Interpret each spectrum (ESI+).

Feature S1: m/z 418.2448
201.113 100 (C10H17O4+), 129.055 38 (C6H9O3+), 135.117 34, 90.977 34, 183.102 28 (C10H15O3+), 89.060 27 (C4H9O2+), 147.065 26 (C6H11O4+), 133.086 24 (C6H13O3+), 111.045 19 (C6H7O2+), 96.965 16, 220.935 14, 342.964 14, 282.906 11, 136.120 10
Annotation: Composition C20H36NO8+; not identified further. (p = 0.99). It comes off at 34.1 min. CE 27.5.

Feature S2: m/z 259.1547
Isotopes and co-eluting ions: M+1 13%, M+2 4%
129.019 100 (C5H5O4+), 259.152 13 (precursor), 57.071 5 (C4H9+), 185.081 4 (C9H13O4+), 189.076 3
Annotation: Likely formula C13H22O5 ([M+H]+, ion C13H23O5+). Class: Keto acids and derivatives. (p = 0.97). It comes off at 34.1 min. CE 27.5.
Possible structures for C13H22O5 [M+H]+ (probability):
  0.07 bis(2-methylpropyl) 3-oxopentanedioate, CC(C)COC(=O)CC(=O)CC(=O)OCC(C)C
  0.07 dibutyl 3-oxopentanedioate, CCCCOC(=O)CC(=O)CC(=O)OCCCC
  0.06 dibutyl 2-acetylpropanedioate, CCCCOC(=O)C(C(C)=O)C(=O)OCCCC
  0.05 bis(2-methylpropyl) 2-acetylpropanedioate, CC(=O)C(C(=O)OCC(C)C)C(=O)OCC(C)C
  0.75 none of these

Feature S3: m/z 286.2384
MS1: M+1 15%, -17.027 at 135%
251.201 100 (C16H27O2+), 269.212 34 (C16H29O3+), 81.071 28 (C6H9+), 215.180 25 (C16H23+), 223.206 20 (C15H27O+), 233.190 20, 71.086 18 (C5H11+), 96.965 18, 141.128 17 (C9H17O+), 57.071 16 (C4H9+), 95.086 16 (C7H11+), 109.102 15 (C8H13+), 123.117 14, 205.195 14 (C15H25+)
Annotation: Likely formula C16H28O3 ([M+NH4]+, ion C16H32NO3+). (p = 0.92). It comes off at 34.1 min. CE 27.5.

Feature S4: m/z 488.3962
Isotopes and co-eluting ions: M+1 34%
327.253 100 (C19H35O4+), 127.112 68 (C8H15O+), 57.071 60 (C4H9+), 65.955 53, 95.086 44 (C7H11+), 313.274 32, 215.128 29 (C11H19O4+), 96.963 21, 145.123 21 (C8H17O2+), 453.359 19 (C27H49O5+), 90.977 16, 109.102 16 (C8H13+), 220.935 10, 83.086 10 (C6H11+)
Annotation: Tentative composition C27H54NO6+. It comes off at 34.1 min. CE 27.5.

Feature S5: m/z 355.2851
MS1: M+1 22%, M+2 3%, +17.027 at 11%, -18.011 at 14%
57.071 100 (C4H9+), 95.086 83 (C7H11+), 81.071 80 (C6H9+), 71.086 62 (C5H11+), 109.102 49 (C8H13+), 96.963 44, 69.071 43 (C5H9+), 355.285 41 (precursor), 97.102 41 (C7H13+), 67.055 41 (C5H7+), 83.086 39 (C6H11+), 85.102 36 (C6H13+), 123.117 30, 103.076 28 (C5H11O2+)
Annotation: Composition C21H39O4+; not identified further. Possibly formed in the source. (p = 1.00). It comes off at 34.1 min. CE 27.5.

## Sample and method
Source: Homo sapiens
MS platform: Thermo Q Exactive Orbitrap
Preparation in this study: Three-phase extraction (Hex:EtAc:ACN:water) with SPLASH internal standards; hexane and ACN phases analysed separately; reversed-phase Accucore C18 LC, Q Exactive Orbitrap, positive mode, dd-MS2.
Material: adipose tissue
Extract: hexane phase (neutral lipids)
Clinical group: healthy
Sample: sample source: Abdominal WAT; chromatography: Reversed phase; Thermo Accucore C18 (150 x 2.1mm,2.6um)
Project: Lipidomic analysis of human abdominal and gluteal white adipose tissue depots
